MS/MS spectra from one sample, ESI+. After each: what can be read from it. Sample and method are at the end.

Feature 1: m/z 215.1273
215.127, 33 C11H19O4+ precursor / 197.117, 16 C11H17O3+ (H2O lost) / 197.080, 26 / 179.106, 35 C11H15O2+ (2 H2O lost) / 179.070, 20 / 172.096, 52 / 165.091, 60 C10H13O2+ (CH6O2 lost) / 155.070, 100 C8H11O3+ (C3H8O lost) / 155.034, 34 / 151.075, 20 C9H11O2+ (C2H8O2 lost) / 147.080, 44 C10H11O+ (CH8O3 lost) / 137.096, 41 C9H13O+ (C2H6O3 lost) / 137.059, 22 C8H9O2+ (C3H10O2 lost) / 123.080, 15 C8H11O+ (C3H8O3 lost) / 119.085, 85 C9H11+ (C2H8O4 lost) / 97.028, 16 C5H5O2+ / 95.085, 15 C7H11+ / 95.049, 16 C6H7O+ / 93.070, 46 C7H9+ / 91.054, 21 C7H7+ / 79.054, 24 C6H7+ / 69.070, 32 C5H9+
Annotation: C11H19O4+; most likely C11H18O4 as [M+H]+. No structure assigned. Confidence 0.93. Retention time: 1.5 min.

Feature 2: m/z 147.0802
147.080, 100 C10H11O+ precursor / 137.096, 2 / 132.057, 3 / 130.028, 2 / 129.070, 14 C10H9+ (H2O lost) / 124.015, 2 / 123.964, 2 / 120.089, 2 / 120.044, 2 / 119.085, 25 C9H11+ (CO lost) / 119.049, 6 C8H7O+ (C2H4 lost) / 118.073, 1 / 118.065, 4 / 117.070, 3 C9H9+ (CH2O lost) / 107.049, 4 C7H7O+ (C3H4 lost) / 105.070, 4 C8H9+ (C2H2O lost) / 103.054, 4 C8H7+ (C2H4O lost) / 100.112, 4 / 92.057, 1 / 91.054, 29 C7H7+ (C3H4O lost) / 69.033, 2 C4H5O+ (C6H6 lost) / 55.018, 2 C3H3O+ (C7H8 lost)
Annotation: The ion is C10H11O+. Confidence 1.00. Retention time: 1.4 min.

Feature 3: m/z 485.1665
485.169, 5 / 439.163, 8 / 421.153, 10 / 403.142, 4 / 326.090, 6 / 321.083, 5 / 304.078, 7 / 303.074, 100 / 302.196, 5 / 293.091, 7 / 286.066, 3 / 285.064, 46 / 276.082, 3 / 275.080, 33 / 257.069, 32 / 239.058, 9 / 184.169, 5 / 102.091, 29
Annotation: Unknown. Retention time: 1.4 min.

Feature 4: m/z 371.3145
355.067, 4 / 341.152, 4 / 285.010, 4 / 217.120, 11 / 177.052, 6 / 171.002, 21 / 165.126, 5 / 147.065, 100 C6H11O4+ / 129.054, 92 C6H9O3+ / 123.080, 5 / 119.085, 5 / 111.044, 56 C6H7O2+ / 101.060, 62 C5H9O2+ / 97.101, 6 / 95.085, 10 / 91.057, 5 / 83.049, 5 C5H7O+ / 81.070, 4 / 71.085, 29 C5H11+ / 69.070, 4 / 57.070, 29 C4H9+ / 55.054, 14 C4H7+
Annotation: Level 3: C22H42O4 | [M+H]+ | Di(2-ethylhexyl) adipate or isomer | CCCCC(CC)COC(=O)CCCCC(=O)OCC(CC)CCCC. Retention time: 1.4 min.

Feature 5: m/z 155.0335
155.033, 11 C7H7O4+ precursor / 137.023, 18 C7H5O3+ (H2O lost) / 131.974, 4 / 127.039, 14 C6H7O3+ (CO lost) / 113.963, 8 / 110.031, 4 / 109.028, 100 C6H5O2+ (CH2O2 lost) / 81.033, 49 C5H5O+ (C2H2O3 lost) / 72.937, 4 / 71.013, 5 C3H3O2+ (C4H4O2 lost) / 53.039, 8 C4H5+
Annotation: The ion is C7H7O4+. Confidence 1.00. Retention time: 1.5 min.

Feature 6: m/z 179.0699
179.070, 100 C10H11O3+ precursor / 161.059, 73 C10H9O2+ (H2O lost) / 151.075, 12 C9H11O2+ (CO lost) / 138.091, 6 / 137.059, 15 C8H9O2+ (C2H2O lost) / 135.044, 14 C8H7O2+ (C2H4O lost) / 133.064, 47 C9H9O+ (CH2O2 lost) / 124.010, 12 / 121.064, 60 C8H9O+ (C2H2O2 lost) / 120.044, 6 / 119.049, 24 C8H7O+ (C2H4O2 lost) / 115.004, 7 / 111.044, 6 C6H7O2+ (C4H4O lost) / 109.028, 10 C6H5O2+ (C4H6O lost) / 107.049, 9 C7H7O+ (C3H4O2 lost) / 105.070, 39 C8H9+ (C2H2O3 lost) / 95.049, 60 C6H7O+ (C4H4O2 lost) / 91.054, 10 C7H7+ (C3H4O3 lost) / 79.054, 8 C6H7+ / 57.034, 8 C3H5O+ / 56.965, 12 / 55.018, 5 C3H3O+
Annotation: The ion is C10H11O3+. Confidence 1.00. Retention time: 1.5 min.

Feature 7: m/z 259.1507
231.065, 4 / 227.125, 16 C8H15N6O2+ (CH4O lost) / 195.098, 57 C7H11N6O+ (C2H8O2 lost) / 165.088, 100 C6H9N6+ (C3H10O3 lost) / 151.072, 20
Annotation: C9H19N6O3+; most likely C9H18N6O3 as [M+H]+. No structure assigned. Class: Triazines. Confidence 0.97. Retention time: 1.6 min.
Candidates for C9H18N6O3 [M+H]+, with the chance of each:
  COCNc1nc(NCOC)nc(NCOC)n1: 0.45
  COCNc1nc(N)nc(N(COC)COC)n1: 0.24
  something else: 0.31

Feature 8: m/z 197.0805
197.080, 76 C10H13O4+ precursor / 181.085, 49 / 180.101, 29 / 171.101, 9 / 156.102, 11 / 153.091, 100 C9H13O2+ (CO2 lost) / 151.075, 9 C9H11O2+ (CH2O2 lost) / 142.049, 45 / 139.075, 26 C8H11O2+ (C2H2O2 lost) / 139.039, 36 C7H7O3+ (C3H6O lost) / 137.059, 58 C8H9O2+ (C2H4O2 lost) / 135.080, 9 C9H11O+ (CH2O3 lost) / 133.064, 8 C9H9O+ (CH2O2 + H2O lost) / 125.059, 34 C7H9O2+ (C3H4O2 lost) / 125.023, 51 C6H5O3+ (C4H8O lost) / 115.039, 17 C5H7O3+ (C5H6O lost) / 111.080, 16 C7H11O+ (C3H2O3 lost) / 109.065, 24 C7H9O+ (C3H4O3 lost) / 100.039, 10 / 97.028, 19 C5H5O2+ / 83.012, 8 C4H3O2+ / 81.070, 22 C6H9+
Annotation: The ion is C10H13O4+. Confidence 0.99. Retention time: 1.4 min.

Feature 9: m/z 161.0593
161.059, 100 C10H9O2+ precursor / 144.081, 35 / 143.049, 5 C10H7O+ (H2O lost) / 138.986, 13 / 138.034, 19 / 137.987, 16 / 133.101, 6 / 133.065, 68 C9H9O+ (CO lost) / 120.081, 6 / 119.085, 6 / 119.049, 8 C8H7O+ (C2H2O lost) / 117.070, 10 C9H9+ (CO2 lost) / 115.054, 13 C9H7+ (CH2O2 lost) / 114.971, 4 / 105.070, 77 C8H9+ (C2O2 lost) / 91.054, 10 C7H7+ (C3H2O2 lost) / 84.960, 7 / 81.070, 7 / 79.054, 13 C6H7+ (C4H2O2 lost) / 69.070, 5 / 56.965, 10 / 55.018, 6 C3H3O+
Annotation: The ion is C10H9O2+. May be an in-source fragment. Confidence 1.00. Retention time: 1.5 min.

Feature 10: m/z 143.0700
143.070, 40 C7H11O3+ precursor / 125.059, 58 C7H9O2+ (H2O lost) / 125.023, 27 / 120.023, 31 / 113.059, 23 C6H9O2+ (CH2O lost) / 107.049, 12 C7H7O+ (2 H2O lost) / 97.065, 100 C6H9O+ (CH2O2 lost) / 97.028, 33 C5H5O2+ (C2H6O lost) / 95.049, 8 C6H7O+ (CH4O2 lost) / 88.023, 9 / 85.064, 10 C5H9O+ (C2H2O2 lost) / 84.960, 8 / 83.049, 19 C5H7O+ (C2H4O2 lost) / 83.013, 38 C4H3O2+ (C3H8O lost) / 81.070, 34 C6H9+ (CH2O3 lost) / 79.054, 65 C6H7+ (CH2O2 + H2O lost) / 79.018, 17 C5H3O+ (C2H8O2 lost) / 71.049, 29 C4H7O+ (C3H4O2 lost) / 69.070, 30 C5H9+ (C2H2O3 lost) / 69.033, 9 C4H5O+ (C3H6O2 lost) / 55.054, 11 C4H7+ (C3H4O3 lost) / 55.018, 11 C3H3O+ (C4H8O2 lost)
Annotation: The ion is C7H11O3+. Confidence 1.00. Retention time: 1.5 min.

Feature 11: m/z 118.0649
118.065, 44 C8H8N+ precursor / 115.054, 4 / 95.049, 15 / 91.054, 100 C7H7+ (HCN lost) / 72.081, 8 / 65.039, 3 / 59.049, 4 / 53.039, 6 C4H5+ (C4H3N lost)
Annotation: The ion is C8H8N+. Confidence 1.00. Retention time: 1.7 min.

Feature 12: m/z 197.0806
197.080, 73 C10H13O4+ precursor / 181.085, 48 / 180.101, 31 / 171.101, 9 / 156.101, 10 / 153.091, 100 C9H13O2+ (CO2 lost) / 151.075, 8 C9H11O2+ (CH2O2 lost) / 142.049, 45 / 139.075, 26 C8H11O2+ (C2H2O2 lost) / 139.039, 35 C7H7O3+ (C3H6O lost) / 138.091, 8 / 137.059, 57 C8H9O2+ (C2H4O2 lost) / 135.080, 10 C9H11O+ (CH2O3 lost) / 125.059, 32 C7H9O2+ (C3H4O2 lost) / 125.023, 53 C6H5O3+ (C4H8O lost) / 115.039, 18 C5H7O3+ (C5H6O lost) / 111.080, 15 C7H11O+ (C3H2O3 lost) / 109.064, 24 C7H9O+ (C3H4O3 lost) / 100.039, 11 / 97.028, 17 C5H5O2+ / 83.012, 9 C4H3O2+ / 81.070, 21 C6H9+
Annotation: The ion is C10H13O4+. Confidence 0.99. Retention time: 1.6 min.

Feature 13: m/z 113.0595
113.059, 100 C6H9O2+ precursor / 108.958, 2 / 96.081, 6 / 96.008, 4 / 95.085, 3 / 95.049, 15 C6H7O+ (H2O lost) / 95.012, 5 / 90.948, 6 / 85.065, 5 C5H9O+ (CO lost) / 85.028, 2 / 83.049, 2 / 79.054, 4 / 72.937, 9 / 71.049, 25 C4H7O+ (C2H2O lost) / 70.037, 2 / 70.029, 7 / 69.070, 5 C5H9+ (CO2 lost) / 69.033, 60 C4H5O+ (C2H4O lost) / 68.997, 3 C3HO2+ (C3H8 lost) / 68.049, 5 / 67.054, 24 C5H7+ (CH2O2 lost) / 57.034, 4 C3H5O+ (C3H4O lost)
Annotation: The ion is C6H9O2+. Confidence 1.00. Retention time: 1.7 min.
Candidates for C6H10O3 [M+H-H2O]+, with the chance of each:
  (Hydroxyethyl)methacrylate, C=C(C)C(=O)OCCO: 0.14
  something else: 0.86

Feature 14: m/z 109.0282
109.028, 100 C6H5O2+ precursor / 87.004, 2 / 82.037, 2 / 81.070, 2 / 81.033, 43 C5H5O+ (CO lost) / 67.054, 3 / 53.039, 20 C4H5+ (C2O2 lost)
Annotation: The ion is C6H5O2+. Confidence 1.00. Retention time: 1.6 min.
Candidates, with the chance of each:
  1,4-benzoquinone, O=C1C=CC(=O)C=C1 as [M+H]+: 0.27
  5-Hydroxymethyl-2-furancarboxaldehyde, O=Cc1ccc(CO)o1 as [M+H-H2O]+: 0.10
  1,2-Benzoquinone, O=C1C=CC=CC1=O as [M+H]+: 0.06
  something else: 0.57

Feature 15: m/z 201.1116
201.112, 40 C10H17O4+ precursor / 184.105, 4 / 183.101, 54 C10H15O3+ (H2O lost) / 166.094, 7 / 165.091, 100 C10H13O2+ (2 H2O lost) / 147.080, 32 C10H11O+ (3 H2O lost) / 139.111, 5 C9H15O+ (CH2O3 lost) / 137.096, 24 C9H13O+ (CH2O2 + H2O lost) / 123.080, 5 C8H11O+ (C2H6O3 lost) / 123.044, 5 C7H7O2+ (C3H10O2 lost) / 121.101, 16 / 121.064, 7 C8H9O+ (C2H8O3 lost) / 119.085, 25 C9H11+ (CH6O4 lost) / 109.101, 18 C8H13+ (C2H4O4 lost) / 109.065, 4 / 97.065, 6 C6H9O+ / 95.085, 6 C7H11+ / 93.070, 24 C7H9+ / 91.054, 6 C7H7+ / 81.070, 10 C6H9+ / 79.054, 18 C6H7+ / 67.054, 6 C5H7+
Annotation: The ion is C10H17O4+. Confidence 1.00. Retention time: 1.7 min.

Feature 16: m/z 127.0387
127.039, 55 C6H7O3+ precursor / 110.031, 4 / 109.065, 11 / 109.028, 82 C6H5O2+ (H2O lost) / 85.028, 4 / 82.037, 5 / 81.070, 12 / 81.033, 100 C5H5O+ (CH2O2 lost) / 53.039, 11 C4H5+ (C2H2O3 lost)
Annotation: The ion is C6H7O3+. Confidence 1.00. Retention time: 1.5 min.

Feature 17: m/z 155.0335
155.033, 11 C7H7O4+ precursor / 137.023, 19 C7H5O3+ (H2O lost) / 131.974, 4 / 127.039, 15 C6H7O3+ (CO lost) / 113.963, 10 / 110.031, 5 / 109.028, 100 C6H5O2+ (CH2O2 lost) / 81.033, 49 C5H5O+ (C2H2O3 lost) / 72.937, 5 / 71.013, 5 C3H3O2+ (C4H4O2 lost) / 53.039, 9 C4H5+
Annotation: The ion is C7H7O4+. Confidence 1.00. Retention time: 1.7 min.

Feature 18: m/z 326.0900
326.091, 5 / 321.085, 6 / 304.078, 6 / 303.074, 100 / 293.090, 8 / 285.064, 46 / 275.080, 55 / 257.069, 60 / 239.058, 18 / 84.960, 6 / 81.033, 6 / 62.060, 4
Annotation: Not annotated. Retention time: 1.5 min.

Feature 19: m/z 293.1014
293.100, 5 C15H17O6+ precursor / 275.091, 30 C15H15O5+ (H2O lost) / 258.083, 7 / 257.080, 100 C15H13O4+ (2 H2O lost) / 243.065, 3 / 239.070, 7 C15H11O3+ (3 H2O lost) / 231.102, 3 C14H15O3+ (CH2O3 lost) / 229.086, 25 C14H13O3+ (CH2O2 + H2O lost) / 224.097, 4 / 213.090, 6 C14H13O2+ (CH4O4 lost) / 211.075, 6 C14H11O2+ (CH6O4 lost) / 201.091, 10 C13H13O2+ (C2H4O4 lost) / 197.060, 3 C13H9O2+ (C2H8O4 lost) / 95.085, 4 / 81.070, 3 / 69.034, 3 C4H5O+
Annotation: [M+H]+, C15H16O6, C1=C2c3cc(OC)cc(O)c3C(=O)OC2(C)CC(O)C1O, Altenuene [level 2]. Retention time: 1.6 min.

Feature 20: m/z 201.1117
201.112, 43 C10H17O4+ precursor / 183.101, 64 C10H15O3+ (H2O lost) / 166.094, 5 / 165.091, 100 C10H13O2+ (2 H2O lost) / 147.080, 27 C10H11O+ (3 H2O lost) / 139.111, 6 C9H15O+ (CH2O3 lost) / 137.096, 26 C9H13O+ (CH2O2 + H2O lost) / 129.070, 3 / 123.080, 8 C8H11O+ (C2H6O3 lost) / 123.044, 9 C7H7O2+ (C3H10O2 lost) / 121.101, 19 / 121.065, 8 C8H9O+ (C2H8O3 lost) / 119.085, 24 C9H11+ (CH6O4 lost) / 109.101, 20 C8H13+ (C2H4O4 lost) / 109.065, 4 / 97.065, 5 C6H9O+ / 95.085, 7 C7H11+ / 93.070, 27 C7H9+ / 91.054, 6 C7H7+ / 81.070, 7 C6H9+ / 79.054, 28 C6H7+ / 67.054, 7 C5H7+
Annotation: C10H17O4+; most likely C10H16O4 as [M+H]+. No structure assigned. Confidence 0.93. Retention time: 1.5 min.

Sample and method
Organism: Alternaria
Instrument: Q Exactive
Preparation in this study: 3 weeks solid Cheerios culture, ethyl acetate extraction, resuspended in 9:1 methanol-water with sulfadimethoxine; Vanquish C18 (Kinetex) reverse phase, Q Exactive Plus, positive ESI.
Extract: ethyl acetate
Time: 3 weeks
Material: fungal culture extract
Method: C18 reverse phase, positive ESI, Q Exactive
Project: Chemical and Genetic Fungal Diversity
